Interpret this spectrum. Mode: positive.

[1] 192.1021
strong (>30%): 192.102 [C11H14NO2+ precursor]
medium (5-30%): 135.044 [C8H7O2+]
weak (<5%): 107.960 133.065 [C9H9O+] 150.092 [C9H12NO+] 178.086 [C10H12NO2+]
Assignment: Ion formula C11H14NO2+; adduct and structure open. tR 108 s.

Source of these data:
Organism or sample type: Zea mays
Mass spectrometer: Q-Exactive
Preparation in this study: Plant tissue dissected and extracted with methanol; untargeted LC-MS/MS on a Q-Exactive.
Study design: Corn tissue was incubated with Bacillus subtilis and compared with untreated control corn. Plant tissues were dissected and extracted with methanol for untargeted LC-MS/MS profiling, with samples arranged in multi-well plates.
Extract: methanol
Treatment: untreated control
Material: corn plant tissue
Dataset: Corn-Bacillus Interaction V
